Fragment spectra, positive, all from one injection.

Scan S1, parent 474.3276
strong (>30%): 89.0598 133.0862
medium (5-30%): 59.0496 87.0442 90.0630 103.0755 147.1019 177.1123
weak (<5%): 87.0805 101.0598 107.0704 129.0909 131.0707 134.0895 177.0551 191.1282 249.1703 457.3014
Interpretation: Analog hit: undecaethylene glycol | OCCOCCOCCOCCOCCOCCOCCOCCOCCOCCOCCO | [M+NH4]+ | delta -46.0055 | -CH2O2. That gives C21H44O10 ([M+NH4]+). Treat the relationship as a lead only. RT 176 s.
Peak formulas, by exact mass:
  m/z 457.3014 C21H45O10+ loss of NH3
  m/z 177.1123 C8H17O4+
  m/z 133.0862 C6H13O3+
  m/z 131.0707 C6H11O3+
  m/z 129.0909 C7H13O2+
  m/z 89.0598 C4H9O2+
  m/z 87.0805 C5H11O+
  m/z 87.0442 C4H7O2+

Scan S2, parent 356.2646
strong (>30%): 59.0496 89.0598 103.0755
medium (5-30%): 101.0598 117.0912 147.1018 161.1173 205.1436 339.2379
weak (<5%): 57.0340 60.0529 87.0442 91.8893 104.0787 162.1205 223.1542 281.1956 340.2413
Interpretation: C16H38NO7+; most likely C16H34O7 as [M+NH4]+. No structure assigned. Class: Organooxygen compounds. Confidence 0.99. RT 175 s.
Peak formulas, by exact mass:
  m/z 339.2379 C16H35O7+ loss of NH3
  m/z 161.1173 C8H17O3+
  m/z 147.1018 C7H15O3+
  m/z 117.0912 C6H13O2+
  m/z 103.0755 C5H11O2+
  m/z 101.0598 C5H9O2+
  m/z 89.0598 C4H9O2+
  m/z 59.0496 C3H7O+
  m/z 57.0340 C3H5O+

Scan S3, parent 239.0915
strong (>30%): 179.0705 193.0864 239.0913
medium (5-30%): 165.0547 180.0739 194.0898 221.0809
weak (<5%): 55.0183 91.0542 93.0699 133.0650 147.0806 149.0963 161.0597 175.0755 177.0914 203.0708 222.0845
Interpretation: C12H15O5+; most likely C12H14O5 as [M+H]+. No structure assigned. Confidence 0.79. RT 169 s.
Chance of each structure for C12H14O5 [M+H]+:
  0.40 3-carboxy-4-methyl-5-propylene-2-furanpropanoic acid, CC=Cc1oc(CCC(=O)O)c(C(=O)O)c1C
  0.05 3,4-dimethyl-5-carboxyethyl-2-furanacrylic acid, Cc1c(C=CC(=O)O)oc(CCC(=O)O)c1C
  0.55 none of these
Peak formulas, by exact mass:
  m/z 239.0913 precursor
  m/z 221.0809 C12H13O4+ loss of H2O
  m/z 193.0864 C11H13O3+ loss of CH2O2
  m/z 179.0705 C10H11O3+ loss of C2H4O2
  m/z 165.0547 C9H9O3+ loss of C3H6O2

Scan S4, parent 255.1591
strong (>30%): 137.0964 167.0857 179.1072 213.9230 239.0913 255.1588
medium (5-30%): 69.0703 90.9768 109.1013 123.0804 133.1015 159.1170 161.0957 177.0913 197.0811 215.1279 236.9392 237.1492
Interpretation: C14H23O4+; most likely C14H22O4 as [M+H]+. No structure assigned. Confidence 0.91. RT 178 s.
Chance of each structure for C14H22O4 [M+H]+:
  0.07 tetradecane-2,4,11,13-tetrone, CC(=O)CC(=O)CCCCCCC(=O)CC(C)=O
  0.03 CC1(C)OC(=O)C=C(CC(O)C2CCCCC2)O1
  0.90 none of these
Peak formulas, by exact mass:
  m/z 255.1588 precursor
  m/z 237.1492 C14H21O3+ loss of H2O
  m/z 215.1279 C11H19O4+ loss of C3H4
  m/z 197.0811 C10H13O4+ loss of C4H10
  m/z 179.1072 C11H15O2+ loss of C3H8O2
  m/z 177.0913 C11H13O2+ loss of C3H10O2
  m/z 167.0857 C13H11+ loss of CH12O4
  m/z 161.0957 C11H13O+ loss of C3H10O3
  m/z 159.1170 C12H15+ loss of C2H8O4
  m/z 137.0964 C9H13O+
  m/z 133.1015 C10H13+
  m/z 123.0804 C8H11O+
  m/z 109.1013 C8H13+
  m/z 69.0703 C5H9+

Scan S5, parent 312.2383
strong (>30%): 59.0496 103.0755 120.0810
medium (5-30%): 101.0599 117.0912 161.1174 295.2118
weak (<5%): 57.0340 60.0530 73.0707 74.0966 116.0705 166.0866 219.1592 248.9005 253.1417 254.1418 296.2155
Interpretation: The ion is C14H34NO6+. Class: Organooxygen compounds. Confidence 1.00. RT 170 s.
Peak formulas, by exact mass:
  m/z 295.2118 C14H31O6+ loss of NH3
  m/z 161.1174 C8H17O3+
  m/z 117.0912 C6H13O2+
  m/z 103.0755 C5H11O2+
  m/z 101.0599 C5H9O2+
  m/z 59.0496 C3H7O+

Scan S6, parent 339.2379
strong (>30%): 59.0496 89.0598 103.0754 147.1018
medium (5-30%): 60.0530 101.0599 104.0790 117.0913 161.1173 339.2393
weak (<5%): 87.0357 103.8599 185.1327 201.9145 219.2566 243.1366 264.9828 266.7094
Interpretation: C16H35O7+; most likely C16H34O7 as [M+H]+. No structure assigned. Class: Organooxygen compounds. Confidence 0.97. RT 176 s.
Peak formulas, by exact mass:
  m/z 339.2393 precursor
  m/z 185.1327 C14H17+
  m/z 161.1173 C8H17O3+
  m/z 147.1018 C7H15O3+
  m/z 117.0913 C6H13O2+
  m/z 103.0754 C5H11O2+
  m/z 101.0599 C5H9O2+
  m/z 89.0598 C4H9O2+
  m/z 59.0496 C3H7O+

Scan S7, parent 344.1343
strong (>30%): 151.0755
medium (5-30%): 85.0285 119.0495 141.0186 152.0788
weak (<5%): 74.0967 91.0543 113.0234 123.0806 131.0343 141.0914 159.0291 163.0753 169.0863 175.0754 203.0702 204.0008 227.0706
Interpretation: C15H22NO8+; most likely C15H18O8 as [M+NH4]+. No structure assigned. Confidence 0.96. RT 177 s.
Chance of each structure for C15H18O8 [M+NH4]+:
  0.32 4-vinylguaiacol glucuronide, C=Cc1ccc(OC2OC(C(=O)O)C(O)C(O)C2O)c(OC)c1
  0.68 none of these
Peak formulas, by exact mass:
  m/z 159.0291 C6H7O5+
  m/z 151.0755 C9H11O2+
  m/z 141.0186 C6H5O4+
  m/z 119.0495 C8H7O+
  m/z 113.0234 C5H5O3+
  m/z 85.0285 C4H5O2+

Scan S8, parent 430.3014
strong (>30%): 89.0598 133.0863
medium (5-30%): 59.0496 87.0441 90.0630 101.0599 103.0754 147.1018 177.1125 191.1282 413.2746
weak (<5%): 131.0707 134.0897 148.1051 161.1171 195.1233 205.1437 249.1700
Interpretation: C19H44NO9+; most likely C19H40O9 as [M+NH4]+. No structure assigned. Confidence 0.97. RT 173 s.
Peak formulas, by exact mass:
  m/z 413.2746 C19H41O9+ loss of NH3
  m/z 191.1282 C9H19O4+
  m/z 177.1125 C8H17O4+
  m/z 147.1018 C7H15O3+
  m/z 133.0863 C6H13O3+
  m/z 103.0754 C5H11O2+
  m/z 101.0599 C5H9O2+
  m/z 89.0598 C4H9O2+
  m/z 87.0441 C4H7O2+
  m/z 59.0496 C3H7O+

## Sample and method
Organism or sample type: Homo sapiens
Mass spectrometer: Q Exactive
Study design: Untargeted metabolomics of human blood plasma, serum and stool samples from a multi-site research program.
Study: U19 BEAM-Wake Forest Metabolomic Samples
Tags: Serum, Plasma, Fecal
